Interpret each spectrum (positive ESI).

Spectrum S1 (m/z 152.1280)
Intense (over 30%): 59.049 [C3H7O+ (loss of C3H11NO2)],73.065 [C4H9O+ (loss of C2H9NO2)],89.059 [C4H9O2+ (loss of C2H9NO)],135.102 [C6H15O3+ (loss of NH3)]
Moderate (5 to 30%): 86.090,117.091 [C6H13O2+ (loss of H2O + NH3)],124.087
Faint (up to 5%): 80.907,86.082
Interpretation: Ion C6H18NO3+, likely [M+NH4]+ of C6H14O3; structure open. Likely class: Organooxygen compounds. RT 21.9 min. Collision energy 40.

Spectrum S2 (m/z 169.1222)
Intense (over 30%): 81.070 [C6H9+ (loss of C4H8O2)],93.070 [C7H9+ (loss of C3H8O2)],95.086 [C7H11+ (loss of C3H6O2)],107.086 [C8H11+ (loss of C2H6O2)],109.065 [C7H9O+ (loss of C3H8O)],109.101 [C8H13+ (loss of C2H4O2)],123.081 [C8H11O+ (loss of C2H6O)],123.117 [C9H15+ (loss of CH2O2)],133.101 [C10H13+ (loss of 2 H2O)],151.111 [C10H15O+ (loss of H2O)],169.120 [C10H17O2+ precursor]
Moderate (5 to 30%): 67.054 [C5H7+ (loss of C5H10O2)],71.049 [C4H7O+ (loss of C6H10O)],95.050 [C6H7O+ (loss of C4H10O)]
Interpretation: Ion C10H17O2+, likely [M+H]+ of C10H16O2; structure open. RT 21.9 min. Collision energy 40.

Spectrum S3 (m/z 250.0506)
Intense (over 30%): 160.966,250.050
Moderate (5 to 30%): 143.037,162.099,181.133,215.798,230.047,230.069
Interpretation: Not annotated. RT 21.9 min. Collision energy 40.

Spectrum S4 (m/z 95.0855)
Intense (over 30%): 67.054 [C5H7+ (loss of C2H4)],95.085 [C7H11+ precursor]
Moderate (5 to 30%): 55.054 [C4H7+ (loss of C3H4)],68.050,93.070
Interpretation: The ion is C7H11+. RT 21.9 min. Collision energy 40.

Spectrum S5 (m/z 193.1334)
Intense (over 30%): 115.964,165.139 [C10H17N2+ (loss of CO)],193.134 [C11H17N2O+ precursor]
Moderate (5 to 30%): 56.050 [C3H6N+ (loss of C8H11NO)],97.088,110.060 [C6H8NO+ (loss of C5H9N)],116.972,124.076 [C7H10NO+ (loss of C4H7N)],124.112 [C8H14N+ (loss of C3H3NO)],125.083,133.975,148.112 [C10H14N+ (loss of CH3NO)],149.096 [C10H13O+ (loss of CH4N2)],176.107 [C11H14NO+ (loss of NH3)]
Faint (up to 5%): 59.049 [C3H7O+ (loss of C8H10N2)],82.065 [C5H8N+ (loss of C6H9NO)],107.086 [C8H11+ (loss of C3H6N2O)],109.065 [C7H9O+ (loss of C4H8N2)],111.068,121.101 [C9H13+ (loss of C2H4N2O)],122.096 [C8H12N+ (loss of C3H5NO)],133.101 [C10H13+ (loss of CH4N2O)],135.117 [C10H15+ (loss of CH2N2O)],166.122 [C10H16NO+ (loss of HCN)],169.986,175.149
Interpretation: The ion is C11H17N2O+. RT 21.9 min. Collision energy 40.

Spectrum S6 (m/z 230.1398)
Intense (over 30%): 148.087 [C8H10N3+ (loss of C4H6N2)],230.140 [C12H16N5+ precursor]
Faint (up to 5%): 58.065 [C3H8N+ (loss of C9H8N4)],83.084,93.120,107.060 [C6H7N2+ (loss of C6H9N3)],124.087 [C6H10N3+ (loss of C6H6N2)],184.134
Interpretation: Ion C12H16N5+, likely [M+H]+ of C12H15N5; structure open. RT 21.9 min. Collision energy 40.
Candidates for C12H15N5 [M+H]+, with the chance of each: Cc1cc(Nc2nc(C)cc(C)n2)nc(C)n1 (in silico): 6%; Cc1cc(C)nc(Nc2nc(C)cc(C)n2)n1: 5%; Cc1cc(Nc2cc(C)nc(C)n2)nc(C)n1: 4%; something else: 85%

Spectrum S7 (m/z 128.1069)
Intense (over 30%): 128.107 [C7H14NO+ precursor]
Moderate (5 to 30%): 58.065 [C3H8N+ (loss of C4H6O)],60.044 [C2H6NO+ (loss of C5H8)],69.070 [C5H9+ (loss of C2H5NO)],100.076 [C5H10NO+ (loss of C2H4)]
Interpretation: The ion is C7H14NO+. RT 21.9 min. Collision energy 40.
Candidates for C7H13NO [M+H]+, with the chance of each: N-cyclopentylacetamide, CC(=O)NC1CCCC1: 9%; 2,4,4-trimethyl-5,6-dihydro-1,3-oxazine, CC1=NC(C)(C)CCO1: 4%; something else: 87%

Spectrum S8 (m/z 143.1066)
Intense (over 30%): 55.054 [C4H7+ (loss of C4H8O2)],59.049 [C3H7O+ (loss of C5H8O)],83.085 [C6H11+ (loss of C2H4O2)],97.101 [C7H13+ (loss of CH2O2)],143.106 [C8H15O2+ precursor]
Moderate (5 to 30%): 65.000,83.878,104.872,125.096 [C8H13O+ (loss of H2O)],128.062
Interpretation: The ion is C8H15O2+. Possibly formed in the source. RT 21.9 min. Collision energy 40.

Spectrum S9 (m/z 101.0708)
Intense (over 30%): 59.060 [C2H7N2+ (loss of C2H2O)]
Moderate (5 to 30%): 55.054,83.049
Faint (up to 5%): 101.072 [C4H9N2O+ precursor]
Interpretation: Ion C4H9N2O+, likely [M+H]+ of C4H8N2O; structure open. RT 21.9 min. Collision energy 40.

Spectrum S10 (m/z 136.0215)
Intense (over 30%): 136.021 [C7H6NS+ precursor]
Faint (up to 5%): 91.054,94.065,109.010 [C6H5S+ (loss of HCN)],121.088
Interpretation: The ion is C7H6NS+. RT 22.0 min. Collision energy 40.

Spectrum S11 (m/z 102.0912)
Intense (over 30%): 102.091 [C5H12NO+ precursor]
Moderate (5 to 30%): 56.050 [C3H6N+ (loss of C2H6O)],58.065 [C3H8N+ (loss of C2H4O)],60.045 [C2H6NO+ (loss of C3H6)],74.060 [C3H8NO+ (loss of C2H4)],74.097 [C4H12N+ (loss of CO)]
Faint (up to 5%): 57.045,60.081 [C3H10N+ (loss of C2H2O)]
Interpretation: The ion is C5H12NO+. Likely class: Carboxylic acids and derivatives. RT 22.0 min. Collision energy 40.

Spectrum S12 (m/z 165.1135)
Intense (over 30%): 83.060 [C4H7N2+ (loss of C4H6N2)],124.087 [C6H10N3+ (loss of C2H3N)],148.087 [C8H10N3+ (loss of NH3)],165.114 [C8H13N4+ precursor]
Moderate (5 to 30%): 59.061 [C2H7N2+ (loss of C6H6N2)],66.034 [C4H4N+ (loss of C4H9N3)],67.054 [C5H7+ (loss of C3H6N4)],95.085,97.088,101.948,105.070,107.060 [C6H7N2+ (loss of C2H6N2)],107.085,109.065,109.101,111.956,119.085,123.081,124.112
Faint (up to 5%): 70.938,121.100,137.107,147.080
Interpretation: The ion is C8H13N4+. RT 22.0 min. Collision energy 40.

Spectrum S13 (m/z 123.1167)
Intense (over 30%): 81.070 [C6H9+ (loss of C3H6)],123.116 [C9H15+ precursor]
Moderate (5 to 30%): 67.054 [C5H7+ (loss of C4H8)],79.054 [C6H7+ (loss of C3H8)],80.026,80.049,95.085 [C7H11+ (loss of C2H4)]
Interpretation: The ion is C9H15+. RT 22.0 min. Collision energy 40.

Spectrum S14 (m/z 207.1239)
Intense (over 30%): 83.060 [C4H7N2+ (loss of C6H8N2O)],124.087 [C6H10N3+ (loss of C4H5NO)],148.087 [C8H10N3+ (loss of C2H5NO)],165.113 [C8H13N4+ (loss of C2H2O)],207.124 [C10H15N4O+ precursor]
Moderate (5 to 30%): 66.034 [C4H4N+ (loss of C6H11N3O)],84.044 [C4H6NO+ (loss of C6H9N3)],115.964,133.975,166.097 [C8H12N3O+ (loss of C2H3N)],184.001
Interpretation: The ion is C10H15N4O+. RT 22.0 min. Collision energy 40.

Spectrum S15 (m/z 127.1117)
Intense (over 30%): 81.070 [C6H9+ (loss of C2H6O)],109.065
Moderate (5 to 30%): 69.034 [C4H5O+ (loss of C4H10)],69.070 [C5H9+ (loss of C3H6O)],71.049 [C4H7O+ (loss of C4H8)],79.054 [C6H7+ (loss of C2H8O)],82.039,127.112 [C8H15O+ precursor]
Interpretation: The ion is C8H15O+. Possibly formed in the source. RT 22.0 min. Collision energy 40.

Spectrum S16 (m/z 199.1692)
Intense (over 30%): 69.070 [C5H9+ (loss of C7H14O2)],111.117 [C8H15+ (loss of C4H8O2)]
Moderate (5 to 30%): 55.054 [C4H7+ (loss of C8H16O2)],57.070 [C4H9+ (loss of C8H14O2)],71.049 [C4H7O+ (loss of C8H16O)],71.085 [C5H11+ (loss of C7H12O2)],74.096,83.086 [C6H11+ (loss of C6H12O2)],97.065 [C6H9O+ (loss of C6H14O)],107.085 [C8H11+ (loss of C4H12O2)],109.006,111.044,116.962,134.972,158.154,199.168 [C12H23O2+ precursor]
Interpretation: The ion is C12H23O2+. RT 22.0 min. Collision energy 40.

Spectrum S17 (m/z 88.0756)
Intense (over 30%): 72.044 [C3H6NO+ (loss of CH4)]
Moderate (5 to 30%): 51.064,64.930,71.068,72.081
Interpretation: The ion is C4H10NO+. Possibly formed in the source. RT 22.0 min. Collision energy 40.

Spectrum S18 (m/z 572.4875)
Intense (over 30%): 383.314 [C23H43O4+ (loss of C10H23NO2)]
Moderate (5 to 30%): 57.070 [C4H9+],71.085 [C5H11+],81.070 [C6H9+],95.085 [C7H11+],202.135 [C14H18O+•],231.801
Interpretation: Lipid: TG 30:0 (C33H62O6, [M+NH4]+). RT 22.0 min. Collision energy 40.

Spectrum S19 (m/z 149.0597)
Intense (over 30%): 65.039 [C5H5+ (loss of C4H4O2)],121.028 [C7H5O2+ (loss of C2H4)],121.039
Moderate (5 to 30%): 93.034 [C6H5O+ (loss of C3H4O)],105.033 [C7H5O+ (loss of C2H4O)],111.044 [C6H7O2+ (loss of C3H2)],149.059 [C9H9O2+ precursor]
Interpretation: The ion is C9H9O2+. RT 22.0 min. Collision energy 40.
Candidates for C9H10O3 [M+H-H2O]+, with the chance of each: Ethyl salicylate, CCOC(=O)c1ccccc1O: 20%; 2-Ethoxybenzoic acid, CCOc1ccccc1C(=O)O: 3%; something else: 77%

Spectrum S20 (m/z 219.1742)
Intense (over 30%): 219.174 [C15H23O+ precursor]
Moderate (5 to 30%): 95.049 [C6H7O+ (loss of C9H16)],121.101 [C9H13+ (loss of C6H10O)],203.143 [C14H19O+ (loss of CH4)]
Faint (up to 5%): 54.079,71.085 [C5H11+ (loss of C10H12O)],81.070 [C6H9+ (loss of C9H14O)],89.060,105.044,119.086 [C9H11+ (loss of C6H12O)],133.101 [C10H13+ (loss of C5H10O)],141.001,159.117 [C12H15+ (loss of C3H8O)],161.132 [C12H17+ (loss of C3H6O)]
Interpretation: The ion is C15H23O+. RT 22.0 min. Collision energy 40.

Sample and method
Mass spectrometer: Thermo Q Exactive HF-X Orbitrap
Run type: pooled QC
Method: data-dependent MS/MS, positive mode
This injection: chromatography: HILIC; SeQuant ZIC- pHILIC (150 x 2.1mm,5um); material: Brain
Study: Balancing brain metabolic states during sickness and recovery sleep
